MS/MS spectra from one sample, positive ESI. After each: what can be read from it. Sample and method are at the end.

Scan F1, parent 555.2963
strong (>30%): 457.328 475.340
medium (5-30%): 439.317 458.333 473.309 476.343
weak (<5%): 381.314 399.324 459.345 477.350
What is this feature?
Composition C27H48NaO8S+; not identified further. Likely class: Steroids and steroid derivatives. tR 263 s.
Peak formulas, by exact mass: m/z 457.328 C27H46NaO4+ loss of H2O4S | m/z 475.340 C27H48NaO5+ loss of SO3

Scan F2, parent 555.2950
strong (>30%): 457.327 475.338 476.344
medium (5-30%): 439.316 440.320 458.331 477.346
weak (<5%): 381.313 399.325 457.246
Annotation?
Composition C27H48NaO8S+; not identified further. Likely class: Steroids and steroid derivatives. tR 275 s.
Peak formulas, by exact mass: m/z 399.325 C25H44NaO2+ | m/z 457.327 C27H46NaO4+ loss of H2O4S | m/z 475.338 C27H48NaO5+ loss of SO3

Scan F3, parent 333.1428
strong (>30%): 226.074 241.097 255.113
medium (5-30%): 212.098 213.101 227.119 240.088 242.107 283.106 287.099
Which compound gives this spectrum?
C17H21N2O5+; most likely C17H20N2O5 as [M+H]+. No structure assigned. tR 223 s.
Peak formulas, by exact mass: m/z 227.119 C14H15N2O+ | m/z 240.088 C11H14NO5+ loss of C6H7N | m/z 241.097 C14H13N2O2+ loss of C3H8O3 | m/z 255.113 C15H15N2O2+ loss of C2H6O3

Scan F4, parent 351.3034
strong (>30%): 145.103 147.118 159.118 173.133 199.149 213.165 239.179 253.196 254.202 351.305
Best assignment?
Composition C26H39+; not identified further. Likely class: Steroids and steroid derivatives. tR 295 s.
Peak formulas, by exact mass: m/z 145.103 C11H13+ | m/z 147.118 C11H15+ | m/z 159.118 C12H15+ | m/z 173.133 C13H17+ | m/z 199.149 C15H19+ | m/z 213.165 C16H21+ | m/z 239.179 C18H23+ | m/z 253.196 C19H25+ loss of C7H14 | m/z 351.305 C26H39+ (precursor)

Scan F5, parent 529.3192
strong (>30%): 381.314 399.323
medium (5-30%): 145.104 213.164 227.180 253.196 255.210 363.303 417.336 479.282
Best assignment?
Level 3: related to the [M+H-H2O]+ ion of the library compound, CC(CCCC(C)(O)COS(=O)(=O)O)C1CCC2C3C(O)CC4CC(O)CCC4(C)C3CC(O)C12C, with +CH2 (+14.0157 Da). 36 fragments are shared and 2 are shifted. Ion formula C28H49O7S+. Suggests one more CH2 (methylated form or homolog). Treat the relationship as a lead only. tR 281 s.
Peak formulas, by exact mass: m/z 145.104 C8H17S+ | m/z 213.164 C16H21+ | m/z 227.180 C17H23+ | m/z 253.196 C19H25+ | m/z 255.210 C19H27+ | m/z 363.303 C27H39+ | m/z 381.314 C27H41O+ | m/z 399.323 C27H43O2+ | m/z 417.336 C27H45O3+ | m/z 479.282 C27H43O5S+ loss of CH6O2

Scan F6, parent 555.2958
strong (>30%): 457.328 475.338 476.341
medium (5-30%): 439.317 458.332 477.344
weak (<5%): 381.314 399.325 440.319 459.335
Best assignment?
Composition C27H48NaO8S+; not identified further. Likely class: Steroids and steroid derivatives. tR 277 s.
Peak formulas, by exact mass: m/z 457.328 C27H46NaO4+ loss of H2O4S | m/z 475.338 C27H48NaO5+ loss of SO3

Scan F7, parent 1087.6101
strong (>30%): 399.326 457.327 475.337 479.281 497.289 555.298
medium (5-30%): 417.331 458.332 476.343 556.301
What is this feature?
Composition C54H96NaO16S2+; not identified further. Likely class: Steroids and steroid derivatives. tR 269 s.
Peak formulas, by exact mass: m/z 457.327 C27H46NaO4+

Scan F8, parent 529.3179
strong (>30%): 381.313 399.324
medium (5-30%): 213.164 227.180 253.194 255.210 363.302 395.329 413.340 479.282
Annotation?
Level 3: related to the [M+H-H2O]+ ion of a known compound, CC(CCCC(C)(O)COS(=O)(=O)O)C1CCC2C3C(O)CC4CC(O)CCC4(C)C3CC(O)C12C, with +CH2 (+14.0157 Da). (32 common, 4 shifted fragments) Ion formula C28H49O7S+. Suggests one more CH2 (methylated form or homolog). Treat the relationship as a lead only. tR 282 s.
Peak formulas, by exact mass: m/z 213.164 C16H21+ | m/z 227.180 C17H23+ | m/z 253.194 C19H25+ | m/z 255.210 C19H27+ | m/z 381.313 C27H41O+ | m/z 399.324 C27H43O2+ | m/z 479.282 C27H43O5S+ loss of CH6O2

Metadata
Source given for the study: animalia
Mass spectrometer: maXis
Preparation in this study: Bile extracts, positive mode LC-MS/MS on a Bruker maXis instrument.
Material: bile
Method: positive mode LC-MS/MS, maXis
Project: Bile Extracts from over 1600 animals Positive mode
